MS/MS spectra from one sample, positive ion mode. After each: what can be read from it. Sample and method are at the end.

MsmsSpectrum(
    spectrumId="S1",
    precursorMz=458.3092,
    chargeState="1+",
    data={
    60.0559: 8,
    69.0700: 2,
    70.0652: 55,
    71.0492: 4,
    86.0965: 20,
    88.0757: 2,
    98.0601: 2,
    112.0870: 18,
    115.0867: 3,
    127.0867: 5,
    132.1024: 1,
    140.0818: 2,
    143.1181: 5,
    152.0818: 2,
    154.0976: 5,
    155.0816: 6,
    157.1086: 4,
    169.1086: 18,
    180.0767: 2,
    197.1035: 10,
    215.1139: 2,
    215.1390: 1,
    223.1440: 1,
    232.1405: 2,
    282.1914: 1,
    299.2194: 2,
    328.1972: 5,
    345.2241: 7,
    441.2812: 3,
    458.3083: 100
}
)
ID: Ion C20H40N7O5+, likely [M+H]+ of C20H39N7O5; structure open. Retention time: 225 s.
Peak assignments: m/z 70.0652 C4H8N+; m/z 71.0492 C4H7O+; m/z 86.0965 C5H12N+; m/z 112.0870 C5H10N3+; m/z 115.0867 C5H11N2O+; m/z 127.0867 C6H11N2O+; m/z 143.1181 C7H15N2O+; m/z 154.0976 C7H12N3O+; m/z 155.0816 C7H11N2O2+; m/z 157.1086 C6H13N4O+; m/z 169.1086 C7H13N4O+; m/z 197.1035 C8H13N4O2+; m/z 215.1139 C8H15N4O3+; m/z 328.1972 C14H26N5O4+; m/z 345.2241 C14H29N6O4+; m/z 441.2812 C20H37N6O5+ (NH3 lost); m/z 458.3083 C20H40N7O5+ precursor

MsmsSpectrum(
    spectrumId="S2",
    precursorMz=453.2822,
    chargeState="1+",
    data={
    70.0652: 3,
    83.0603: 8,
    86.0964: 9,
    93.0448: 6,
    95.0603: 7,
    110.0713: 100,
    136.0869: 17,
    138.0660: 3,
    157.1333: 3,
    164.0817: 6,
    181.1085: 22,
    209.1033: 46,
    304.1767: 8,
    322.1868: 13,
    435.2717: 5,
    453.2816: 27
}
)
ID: Ion C21H37N6O5+, likely [M+H]+ of C21H36N6O5; structure open. Class: Polypeptides. Retention time: 222 s.
Peak assignments: m/z 83.0603 C4H7N2+; m/z 86.0964 C5H12N+; m/z 93.0448 C5H5N2+; m/z 95.0603 C5H7N2+; m/z 110.0713 C5H8N3+; m/z 136.0869 C7H10N3+; m/z 164.0817 C8H10N3O+; m/z 181.1085 C8H13N4O+; m/z 209.1033 C9H13N4O2+; m/z 304.1767 C15H22N5O2+; m/z 322.1868 C15H24N5O3+; m/z 435.2717 C21H35N6O4+ (H2O lost); m/z 453.2816 C21H37N6O5+ precursor

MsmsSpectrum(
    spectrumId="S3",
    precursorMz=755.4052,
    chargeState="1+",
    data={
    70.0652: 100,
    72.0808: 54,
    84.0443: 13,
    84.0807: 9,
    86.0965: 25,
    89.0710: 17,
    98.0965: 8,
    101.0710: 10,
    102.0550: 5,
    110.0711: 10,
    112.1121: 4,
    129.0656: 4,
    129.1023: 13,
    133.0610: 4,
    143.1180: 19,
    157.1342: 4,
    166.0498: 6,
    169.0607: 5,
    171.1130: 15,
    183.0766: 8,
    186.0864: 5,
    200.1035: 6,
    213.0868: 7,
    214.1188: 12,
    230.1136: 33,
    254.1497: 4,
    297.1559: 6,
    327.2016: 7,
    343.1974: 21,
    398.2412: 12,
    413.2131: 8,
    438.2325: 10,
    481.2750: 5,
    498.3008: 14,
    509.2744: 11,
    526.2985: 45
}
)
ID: Ion C32H55N10O11+, likely [M+H]+ of C32H54N10O11; structure open. Class: Polypeptides. Retention time: 224 s.
Peak assignments: m/z 70.0652 C4H8N+; m/z 72.0808 C4H10N+; m/z 84.0443 C4H6NO+; m/z 84.0807 C5H10N+; m/z 86.0965 C5H12N+; m/z 89.0710 C3H9N2O+; m/z 98.0965 C6H12N+; m/z 101.0710 C4H9N2O+; m/z 102.0550 C4H8NO2+; m/z 110.0711 C5H8N3+; m/z 112.1121 C7H14N+; m/z 129.0656 C5H9N2O2+; m/z 129.1023 C6H13N2O+; m/z 133.0610 C4H9N2O3+; m/z 143.1180 C7H15N2O+; m/z 157.1342 C8H17N2O+; m/z 166.0498 C8H8NO3+; m/z 169.0607 C7H9N2O3+; m/z 171.1130 C8H15N2O2+; m/z 183.0766 C8H11N2O3+; m/z 200.1035 C8H14N3O3+; m/z 213.0868 C9H13N2O4+; m/z 214.1188 C9H16N3O3+; m/z 230.1136 C9H16N3O4+; m/z 254.1497 C12H20N3O3+

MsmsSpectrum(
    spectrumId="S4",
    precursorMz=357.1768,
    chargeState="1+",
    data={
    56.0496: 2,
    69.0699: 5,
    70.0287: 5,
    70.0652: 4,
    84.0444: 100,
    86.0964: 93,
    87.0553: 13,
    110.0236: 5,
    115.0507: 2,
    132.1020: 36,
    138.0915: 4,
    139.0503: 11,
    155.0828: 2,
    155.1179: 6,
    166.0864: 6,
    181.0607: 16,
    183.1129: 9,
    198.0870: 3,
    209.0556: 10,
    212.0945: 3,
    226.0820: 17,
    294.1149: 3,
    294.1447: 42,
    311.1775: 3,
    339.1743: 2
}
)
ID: Ion C15H25N4O6+, likely [M+H]+ of C15H24N4O6; structure open. Retention time: 222 s.
Peak assignments: m/z 69.0699 C5H9+; m/z 70.0287 C3H4NO+; m/z 84.0444 C4H6NO+; m/z 86.0964 C5H12N+; m/z 87.0553 C3H7N2O+; m/z 110.0236 C5H4NO2+; m/z 132.1020 C6H14NO2+; m/z 139.0503 C6H7N2O2+; m/z 155.1179 C8H15N2O+; m/z 166.0864 C9H12NO2+; m/z 181.0607 C8H9N2O3+; m/z 183.1129 C9H15N2O2+; m/z 209.0556 C9H9N2O4+; m/z 226.0820 C9H12N3O4+; m/z 294.1447 C14H20N3O4+ (CH5NO2 lost)

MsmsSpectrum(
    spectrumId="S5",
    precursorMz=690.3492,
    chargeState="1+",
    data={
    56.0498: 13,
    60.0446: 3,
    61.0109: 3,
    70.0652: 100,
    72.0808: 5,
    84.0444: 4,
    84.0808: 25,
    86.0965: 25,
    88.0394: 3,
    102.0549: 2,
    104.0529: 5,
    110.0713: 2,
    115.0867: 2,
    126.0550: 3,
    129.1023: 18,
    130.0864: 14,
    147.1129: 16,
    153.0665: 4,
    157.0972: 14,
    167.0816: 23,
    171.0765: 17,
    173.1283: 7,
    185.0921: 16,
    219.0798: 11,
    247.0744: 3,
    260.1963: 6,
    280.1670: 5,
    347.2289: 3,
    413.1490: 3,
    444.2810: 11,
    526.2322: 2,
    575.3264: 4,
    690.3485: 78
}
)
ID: Ion C29H52N7O10S+, likely [M+H]+ of C29H51N7O10S; structure open. Class: Polypeptides. Retention time: 221 s.
Peak assignments: m/z 56.0498 C3H6N+; m/z 70.0652 C4H8N+; m/z 72.0808 C4H10N+; m/z 84.0444 C4H6NO+; m/z 84.0808 C5H10N+; m/z 86.0965 C5H12N+; m/z 104.0529 C4H10NS+; m/z 129.1023 C6H13N2O+; m/z 130.0864 C6H12NO2+; m/z 147.1129 C6H15N2O2+; m/z 153.0665 C7H9N2O2+; m/z 157.0972 C7H13N2O2+; m/z 167.0816 C8H11N2O2+; m/z 171.0765 C7H11N2O3+; m/z 173.1283 C8H17N2O2+; m/z 185.0921 C8H13N2O3+; m/z 260.1963 C12H26N3O3+; m/z 690.3485 C29H52N7O10S+ precursor

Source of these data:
Organism: Homo sapiens
Instrument: Q Exactive
Treatment: before Trikafta
Clinical group: cystic fibrosis
Study: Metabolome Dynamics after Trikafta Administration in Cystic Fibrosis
Tags: Cystic fibrosis, TRIKAFTA
